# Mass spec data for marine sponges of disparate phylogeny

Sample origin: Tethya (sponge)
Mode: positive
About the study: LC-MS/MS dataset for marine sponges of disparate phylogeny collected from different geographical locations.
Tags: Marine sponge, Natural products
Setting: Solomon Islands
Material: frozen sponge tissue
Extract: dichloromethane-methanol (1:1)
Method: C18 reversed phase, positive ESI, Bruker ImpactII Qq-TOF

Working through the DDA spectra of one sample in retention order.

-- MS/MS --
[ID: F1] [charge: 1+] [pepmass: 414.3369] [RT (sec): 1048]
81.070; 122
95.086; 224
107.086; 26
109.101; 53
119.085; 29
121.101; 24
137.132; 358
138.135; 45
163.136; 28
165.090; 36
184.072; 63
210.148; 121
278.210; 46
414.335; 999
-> Ion C27H44NO2+, likely [M+H]+ of C27H43NO2; structure open. Likely class: Prenol lipids.
Peak formulas, by exact mass: 414.335 C27H44NO2+ precursor | 278.210 C17H28NO2+ | 210.148 C12H20NO2+ | 165.090 C10H13O2+ | 119.085 C9H11+ | 109.101 C8H13+ | 107.086 C8H11+ | 95.086 C7H11+ | 81.070 C6H9+

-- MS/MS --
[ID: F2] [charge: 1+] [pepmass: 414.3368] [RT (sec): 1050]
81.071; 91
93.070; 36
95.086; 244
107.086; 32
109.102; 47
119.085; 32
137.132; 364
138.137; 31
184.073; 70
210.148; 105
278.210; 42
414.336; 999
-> Ion C27H44NO2+, likely [M+H]+ of C27H43NO2; structure open.
Peak formulas, by exact mass: 414.336 C27H44NO2+ precursor | 278.210 C17H28NO2+ | 210.148 C12H20NO2+ | 119.085 C9H11+ | 109.102 C8H13+ | 107.086 C8H11+ | 95.086 C7H11+ | 93.070 C7H9+ | 81.071 C6H9+

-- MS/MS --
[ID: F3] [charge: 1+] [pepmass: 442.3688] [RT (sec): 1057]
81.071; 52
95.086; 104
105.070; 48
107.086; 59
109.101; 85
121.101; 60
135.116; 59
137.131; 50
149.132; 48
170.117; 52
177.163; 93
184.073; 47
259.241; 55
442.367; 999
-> Formula only (level 4): C29H47NO2, [M+H]+.
Peak formulas, by exact mass: 442.367 C29H48NO2+ precursor | 259.241 C19H31+ | 177.163 C13H21+ | 170.117 C9H16NO2+ | 149.132 C11H17+ | 109.101 C8H13+ | 107.086 C8H11+ | 105.070 C8H9+ | 95.086 C7H11+

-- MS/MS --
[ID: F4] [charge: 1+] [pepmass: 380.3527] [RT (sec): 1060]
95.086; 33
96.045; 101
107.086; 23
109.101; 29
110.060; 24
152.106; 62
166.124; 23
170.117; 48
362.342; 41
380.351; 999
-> Ion formula C24H46NO2+; adduct and structure open.
Peak formulas, by exact mass: 380.351 C24H46NO2+ precursor | 362.342 C24H44NO+ | 170.117 C9H16NO2+ | 166.124 C10H16NO+ | 152.106 C9H14NO+ | 110.060 C6H8NO+ | 109.101 C8H13+ | 107.086 C8H11+ | 96.045 C5H6NO+ | 95.086 C7H11+

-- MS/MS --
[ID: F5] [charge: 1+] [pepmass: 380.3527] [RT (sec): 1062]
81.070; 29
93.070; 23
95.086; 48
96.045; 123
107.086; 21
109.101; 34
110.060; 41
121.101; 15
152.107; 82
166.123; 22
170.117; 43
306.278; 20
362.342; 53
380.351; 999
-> Ion formula C24H46NO2+; adduct and structure open.
Peak formulas, by exact mass: 380.351 C24H46NO2+ precursor | 362.342 C24H44NO+ | 306.278 C20H36NO+ | 170.117 C9H16NO2+ | 166.123 C10H16NO+ | 152.107 C9H14NO+ | 110.060 C6H8NO+ | 109.101 C8H13+ | 107.086 C8H11+ | 96.045 C5H6NO+ | 95.086 C7H11+ | 93.070 C7H9+ | 81.070 C6H9+

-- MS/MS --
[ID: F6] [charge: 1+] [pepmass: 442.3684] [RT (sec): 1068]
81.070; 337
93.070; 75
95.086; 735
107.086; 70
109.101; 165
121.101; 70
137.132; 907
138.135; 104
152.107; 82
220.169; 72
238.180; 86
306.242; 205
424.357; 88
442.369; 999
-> Ion C29H48NO2+, likely [M+H]+ of C29H47NO2; structure open. Likely class: Prenol lipids.
Peak formulas, by exact mass: 442.369 C29H48NO2+ precursor | 424.357 C29H46NO+ | 306.242 C19H32NO2+ | 238.180 C14H24NO2+ | 220.169 C14H22NO+ | 152.107 C9H14NO+ | 109.101 C8H13+ | 107.086 C8H11+ | 95.086 C7H11+ | 93.070 C7H9+ | 81.070 C6H9+

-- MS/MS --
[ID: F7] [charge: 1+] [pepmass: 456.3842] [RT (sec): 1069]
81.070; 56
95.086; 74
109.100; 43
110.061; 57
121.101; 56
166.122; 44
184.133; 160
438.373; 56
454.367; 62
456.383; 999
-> Tentative composition C30H50NO2+.
Peak formulas, by exact mass: 456.383 C30H50NO2+ precursor | 438.373 C30H48NO+ | 184.133 C10H18NO2+ | 166.122 C10H16NO+ | 110.061 C6H8NO+ | 109.100 C8H13+ | 95.086 C7H11+ | 81.070 C6H9+

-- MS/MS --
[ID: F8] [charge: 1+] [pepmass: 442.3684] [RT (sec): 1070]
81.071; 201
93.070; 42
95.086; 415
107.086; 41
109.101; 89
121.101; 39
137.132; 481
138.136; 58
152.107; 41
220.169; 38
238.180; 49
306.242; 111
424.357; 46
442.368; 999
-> Ion C29H48NO2+, likely [M+H]+ of C29H47NO2; structure open. Likely class: Prenol lipids.
Peak formulas, by exact mass: 442.368 C29H48NO2+ precursor | 424.357 C29H46NO+ | 306.242 C19H32NO2+ | 238.180 C14H24NO2+ | 220.169 C14H22NO+ | 152.107 C9H14NO+ | 109.101 C8H13+ | 107.086 C8H11+ | 95.086 C7H11+ | 93.070 C7H9+ | 81.071 C6H9+

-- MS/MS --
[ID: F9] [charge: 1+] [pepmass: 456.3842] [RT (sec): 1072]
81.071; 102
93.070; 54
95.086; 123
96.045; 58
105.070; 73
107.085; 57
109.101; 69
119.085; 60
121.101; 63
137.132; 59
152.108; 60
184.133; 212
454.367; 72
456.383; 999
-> Ion C30H50NO2+, likely [M+H]+ of C30H49NO2; structure open. Likely class: Prenol lipids.
Peak formulas, by exact mass: 456.383 C30H50NO2+ precursor | 184.133 C10H18NO2+ | 152.108 C9H14NO+ | 119.085 C9H11+ | 109.101 C8H13+ | 107.085 C8H11+ | 105.070 C8H9+ | 96.045 C5H6NO+ | 95.086 C7H11+ | 93.070 C7H9+ | 81.071 C6H9+

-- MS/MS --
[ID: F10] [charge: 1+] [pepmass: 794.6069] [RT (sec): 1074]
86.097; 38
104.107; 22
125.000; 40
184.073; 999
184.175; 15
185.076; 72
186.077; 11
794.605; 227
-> Level 3: PC O-38:5 | C46H84NO7P | [M+H]+.
Peak formulas, by exact mass: 794.605 C46H85NO7P+ precursor | 184.073 C5H15NO4P+ | 125.000 C2H6O4P+

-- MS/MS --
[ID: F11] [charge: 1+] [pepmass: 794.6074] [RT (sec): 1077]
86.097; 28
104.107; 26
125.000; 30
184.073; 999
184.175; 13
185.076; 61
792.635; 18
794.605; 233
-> [M+H]+ of PC O-38:5, C46H84NO7P (rule-based lipid annotation).
Peak formulas, by exact mass: 794.605 C46H85NO7P+ precursor | 184.073 C5H15NO4P+

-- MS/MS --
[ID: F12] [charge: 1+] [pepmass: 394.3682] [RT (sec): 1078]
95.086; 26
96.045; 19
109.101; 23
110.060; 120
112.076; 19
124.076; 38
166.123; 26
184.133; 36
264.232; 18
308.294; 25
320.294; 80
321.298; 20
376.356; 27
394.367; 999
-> Ion formula C25H48NO2+; adduct and structure open.
Peak formulas, by exact mass: 394.367 C25H48NO2+ precursor | 376.356 C25H46NO+ | 320.294 C21H38NO+ | 308.294 C20H38NO+ | 264.232 C17H30NO+ | 184.133 C10H18NO2+ | 166.123 C10H16NO+ | 124.076 C7H10NO+ | 112.076 C6H10NO+ | 110.060 C6H8NO+ | 109.101 C8H13+ | 96.045 C5H6NO+ | 95.086 C7H11+

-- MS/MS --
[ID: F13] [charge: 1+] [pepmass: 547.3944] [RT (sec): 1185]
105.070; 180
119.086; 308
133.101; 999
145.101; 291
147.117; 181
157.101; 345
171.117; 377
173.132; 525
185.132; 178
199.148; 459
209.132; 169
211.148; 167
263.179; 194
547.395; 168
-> Tentative composition C40H51O+.
Peak formulas, by exact mass: 547.395 C40H51O+ precursor | 263.179 C20H23+ | 211.148 C16H19+ | 209.132 C16H17+ | 199.148 C15H19+ | 185.132 C14H17+ | 173.132 C13H17+ | 171.117 C13H15+ | 157.101 C12H13+ | 147.117 C11H15+ | 145.101 C11H13+ | 119.086 C9H11+ | 105.070 C8H9+

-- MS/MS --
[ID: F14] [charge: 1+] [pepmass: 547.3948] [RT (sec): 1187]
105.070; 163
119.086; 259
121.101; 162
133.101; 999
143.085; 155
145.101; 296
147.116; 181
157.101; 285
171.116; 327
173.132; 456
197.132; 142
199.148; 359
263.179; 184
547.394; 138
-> Tentative composition C40H51O+. Likely class: Prenol lipids.
Peak formulas, by exact mass: 547.394 C40H51O+ precursor | 263.179 C20H23+ | 199.148 C15H19+ | 197.132 C15H17+ | 173.132 C13H17+ | 171.116 C13H15+ | 157.101 C12H13+ | 147.116 C11H15+ | 145.101 C11H13+ | 143.085 C11H11+ | 119.086 C9H11+ | 105.070 C8H9+

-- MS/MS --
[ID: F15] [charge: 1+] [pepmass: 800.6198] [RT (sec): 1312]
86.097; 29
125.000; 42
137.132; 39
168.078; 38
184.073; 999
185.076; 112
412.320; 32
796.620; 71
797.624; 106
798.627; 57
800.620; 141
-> Ion formula C45H87NO8P+; adduct and structure open. Likely class: Glycerophospholipids.
Peak formulas, by exact mass: 800.620 C45H87NO8P+ precursor | 184.073 C5H15NO4P+ | 125.000 C2H6O4P+

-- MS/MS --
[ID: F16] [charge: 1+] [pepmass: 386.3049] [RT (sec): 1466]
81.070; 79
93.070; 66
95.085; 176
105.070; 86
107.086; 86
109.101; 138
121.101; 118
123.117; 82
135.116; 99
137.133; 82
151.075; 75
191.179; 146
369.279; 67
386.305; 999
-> Ion C25H40NO2+, likely [M+H]+ of C25H39NO2; structure open.
Peak formulas, by exact mass: 386.305 C25H40NO2+ precursor | 369.279 C25H37O2+ | 191.179 C14H23+ | 151.075 C9H11O2+ | 109.101 C8H13+ | 107.086 C8H11+ | 105.070 C8H9+ | 95.085 C7H11+ | 93.070 C7H9+ | 81.070 C6H9+

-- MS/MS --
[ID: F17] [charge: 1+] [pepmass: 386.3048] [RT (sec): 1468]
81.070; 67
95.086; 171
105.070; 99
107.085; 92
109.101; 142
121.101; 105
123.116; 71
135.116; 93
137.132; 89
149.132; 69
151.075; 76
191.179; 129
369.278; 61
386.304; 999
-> Ion C25H40NO2+, likely [M+H]+ of C25H39NO2; structure open.
Peak formulas, by exact mass: 386.304 C25H40NO2+ precursor | 369.278 C25H37O2+ | 191.179 C14H23+ | 151.075 C9H11O2+ | 149.132 C11H17+ | 109.101 C8H13+ | 107.085 C8H11+ | 105.070 C8H9+ | 95.086 C7H11+ | 81.070 C6H9+

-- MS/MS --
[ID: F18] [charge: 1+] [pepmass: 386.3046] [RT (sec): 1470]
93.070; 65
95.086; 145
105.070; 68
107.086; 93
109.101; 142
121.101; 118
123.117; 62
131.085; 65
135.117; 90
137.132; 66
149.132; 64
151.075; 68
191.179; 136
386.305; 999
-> Ion C25H40NO2+, likely [M+H]+ of C25H39NO2; structure open.
Peak formulas, by exact mass: 386.305 C25H40NO2+ precursor | 191.179 C14H23+ | 151.075 C9H11O2+ | 149.132 C11H17+ | 131.085 C10H11+ | 109.101 C8H13+ | 107.086 C8H11+ | 105.070 C8H9+ | 95.086 C7H11+ | 93.070 C7H9+

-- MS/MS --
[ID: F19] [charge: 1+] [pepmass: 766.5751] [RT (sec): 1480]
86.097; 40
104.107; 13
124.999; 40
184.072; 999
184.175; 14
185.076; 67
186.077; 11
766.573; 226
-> ether phosphatidylcholine; PC O-36:5; C44H80NO7P; [M+H]+.
Peak formulas, by exact mass: 766.573 C44H81NO7P+ precursor | 184.072 C5H15NO4P+ | 124.999 C2H6O4P+ | 86.097 C5H12N+

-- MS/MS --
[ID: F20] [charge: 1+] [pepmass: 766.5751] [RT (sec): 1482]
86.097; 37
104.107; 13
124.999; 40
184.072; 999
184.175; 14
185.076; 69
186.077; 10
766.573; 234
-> ether phosphatidylcholine; PC O-36:5; C44H80NO7P; [M+H]+.
Peak formulas, by exact mass: 766.573 C44H81NO7P+ precursor | 184.072 C5H15NO4P+
